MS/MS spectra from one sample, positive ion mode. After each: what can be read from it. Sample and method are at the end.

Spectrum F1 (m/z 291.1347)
m/z 291.134 (100.00) C15H19N2O4+ (precursor)
m/z 84.081 (23.82) C5H10N+
m/z 232.061 (19.40) C12H10NO4+ (C3H9N lost)
m/z 204.066 (17.82) C11H10NO3+ (C4H9NO lost)
m/z 86.097 (3.01) C5H12N+
m/z 144.122 (2.83)
m/z 186.056 (2.82) C11H8NO2+
m/z 162.055 (2.68) C9H8NO2+
m/z 176.067 (2.64)
m/z 174.133 (2.06)
Call: Composition C15H19N2O4+; not identified further. Observed at 1.1 min.
Candidates, with the chance of each: C[N+](C)(C)CC(=O)Oc1ccc2[nH]cc(CC(=O)O)c2c1 as [M]+ (in silico) (7%) | 2-(butanoylamino)-3-(5-hydroxy-1H-indol-3-yl)propanoic acid, CCCC(=O)NC(Cc1c[nH]c2ccc(O)cc12)C(=O)O as [M+H]+ (4%) | none of these (89%)

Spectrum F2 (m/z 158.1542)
m/z 158.154 (100.00) C9H20NO+ (precursor)
m/z 88.076 (55.96) C4H10NO+ (C5H10 lost)
m/z 140.143 (22.22) C9H18N+ (H2O lost)
m/z 112.076 (6.88)
m/z 140.071 (4.18)
m/z 84.081 (3.93) C5H10N+ (C4H10O lost)
m/z 98.061 (3.27)
m/z 88.040 (1.77)
m/z 112.112 (1.69)
m/z 116.071 (1.61)
Call: Likely formula C9H19NO ([M+H]+, ion C9H20NO+). Observed at 1.1 min.
Candidates for C9H19NO [M+H]+, with the chance of each: N-pentylbutanamide, CCCCCNC(=O)CCC (10%) | none of these (90%)

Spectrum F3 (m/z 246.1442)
m/z 166.086 (100.00) C9H12NO2+ (CH8N2O2 lost)
m/z 212.092 (94.68)
m/z 187.108 (64.89) C8H15N2O3+ (C2H5NO lost)
m/z 141.102 (62.50) C7H13N2O+
m/z 86.098 (54.20)
m/z 143.118 (45.83) C7H15N2O+
m/z 87.057 (42.68)
m/z 229.119 (42.21) C10H17N2O4+ (NH3 lost)
m/z 110.024 (26.32) C5H4NO2+
m/z 200.141 (26.12)
Call: Likely formula C10H19N3O4 ([M+H]+, ion C10H20N3O4+). Observed at 1.0 min.
Candidates for C10H19N3O4 [M+H]+, with the chance of each: Asparaginyl-Isoleucine, CCC(C)C(NC(=O)C(N)CC(N)=O)C(=O)O (18%) | Asn-Leu, CC(C)CC(NC(=O)C(N)CC(N)=O)C(=O)O (4%) | none of these (78%)

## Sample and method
Source: Mus musculus
MS platform: Q Exactive
Study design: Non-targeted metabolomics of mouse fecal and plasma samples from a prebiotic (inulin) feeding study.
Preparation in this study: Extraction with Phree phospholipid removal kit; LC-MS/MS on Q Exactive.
Sample metadata: treatment: inulin prebiotic; extract: Phree phospholipid removal kit; material: feces
Study: Plasma and Fecal Samples
